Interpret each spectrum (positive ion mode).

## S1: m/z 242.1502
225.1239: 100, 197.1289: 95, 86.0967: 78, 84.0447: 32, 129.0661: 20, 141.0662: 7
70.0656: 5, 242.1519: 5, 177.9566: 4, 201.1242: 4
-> The ion is C11H20N3O3+. Estimated probability 1.00. Retention time: 1.5 min.

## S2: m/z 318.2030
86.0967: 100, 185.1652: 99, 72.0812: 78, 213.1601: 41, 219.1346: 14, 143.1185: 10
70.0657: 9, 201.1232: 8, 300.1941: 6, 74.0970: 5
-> C14H28N3O5+; most likely C14H27N3O5 as [M+H]+. No structure assigned. Estimated probability 0.99. Retention time: 1.0 min.
Candidates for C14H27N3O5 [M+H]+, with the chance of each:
Val-Ile-Ser, CCC(C)C(NC(=O)C(N)C(C)C)C(=O)NC(CO)C(=O)O: 13%
Val-Leu-Ser, CC(C)CC(NC(=O)C(N)C(C)C)C(=O)NC(CO)C(=O)O: 6%
Ile-Val-Ser, CCC(C)C(N)C(=O)NC(C(=O)NC(CO)C(=O)O)C(C)C: 6%
Leu-Val-Ser, CC(C)CC(N)C(=O)NC(C(=O)NC(CO)C(=O)O)C(C)C: 3%
none of these: 72%

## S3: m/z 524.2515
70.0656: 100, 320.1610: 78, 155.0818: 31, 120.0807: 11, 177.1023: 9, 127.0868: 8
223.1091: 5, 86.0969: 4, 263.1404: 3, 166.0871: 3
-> C27H34N5O6+; most likely C27H33N5O6 as [M+H]+. No structure assigned. Estimated probability 0.99. Retention time: 5.5 min.
Candidates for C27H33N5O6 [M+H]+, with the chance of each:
NCC(=O)NC(Cc1ccccc1)C(=O)N1CCCC1C(=O)NCC(=O)NC(Cc1ccccc1)C(=O)O (in silico): 21%
none of these: 79%

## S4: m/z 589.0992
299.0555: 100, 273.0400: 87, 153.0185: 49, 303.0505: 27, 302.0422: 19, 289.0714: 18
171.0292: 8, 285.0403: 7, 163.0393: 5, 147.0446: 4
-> The ion is C30H21O13+. Estimated probability 0.95. Retention time: 9.3 min.

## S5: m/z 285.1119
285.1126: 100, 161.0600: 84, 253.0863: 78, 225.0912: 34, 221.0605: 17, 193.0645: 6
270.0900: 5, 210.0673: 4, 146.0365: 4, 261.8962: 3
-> The ion is C17H17O4+. Estimated probability 1.00. Retention time: 10.4 min.

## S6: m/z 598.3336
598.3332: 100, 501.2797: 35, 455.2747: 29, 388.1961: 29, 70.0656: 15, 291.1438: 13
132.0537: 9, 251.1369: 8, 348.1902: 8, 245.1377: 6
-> C28H45N7NaO6+; most likely C28H45N7O6 as [M+Na]+. No structure assigned. Estimated probability 0.96. Retention time: 4.2 min.
Candidates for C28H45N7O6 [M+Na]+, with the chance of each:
CC(C)CC(NC(=O)C1CCCN1C(=O)C(CC(C)C)NC(=O)C(N)Cc1cnc[nH]1)C(=O)N1CCCC1C(=O)O: 30%
CCC(C)C(NC(=O)C1CCCN1C(=O)C(NC(=O)C(N)Cc1cnc[nH]1)C(C)CC)C(=O)N1CCCC1C(=O)O (in silico): 4%
none of these: 66%

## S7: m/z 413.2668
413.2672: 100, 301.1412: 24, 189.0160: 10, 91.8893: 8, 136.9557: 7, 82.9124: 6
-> C24H38NaO4+; most likely C24H38O4 as [M+Na]+. No structure assigned. Estimated probability 0.94. Retention time: 12.5 min.
Candidates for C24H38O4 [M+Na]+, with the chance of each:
Dioctyl Phthalate, CCCCCCCCOC(=O)c1ccccc1C(=O)OCCCCCCCC: 44%
Diisooctyl phthalate, CC(C)CCCCCOC(=O)c1ccccc1C(=O)OCCCCCC(C)C: 15%
bis(2-methylheptyl) benzene-1,2-dicarboxylate, CCCCCC(C)COC(=O)c1ccccc1C(=O)OCC(C)CCCCC: 4%
none of these: 37%

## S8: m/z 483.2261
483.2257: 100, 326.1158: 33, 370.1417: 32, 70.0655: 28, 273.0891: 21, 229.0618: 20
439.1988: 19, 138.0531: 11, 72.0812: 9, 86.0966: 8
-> C20H36N4NaO6S+; most likely C20H36N4O6S as [M+Na]+. No structure assigned. This ion alone may not settle the call. Estimated probability 0.93. Retention time: 4.0 min.

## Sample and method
Organism: Clostridium coccoides
Mass spectrometer: Q Exactive
Sample: setting: anaerobic culture; method: C18 reverse phase, positive mode, Q Exactive; medium: diluted BHI (5x) with added chemical compounds; extract: methanol-water (1:1); time: 48 h
Study: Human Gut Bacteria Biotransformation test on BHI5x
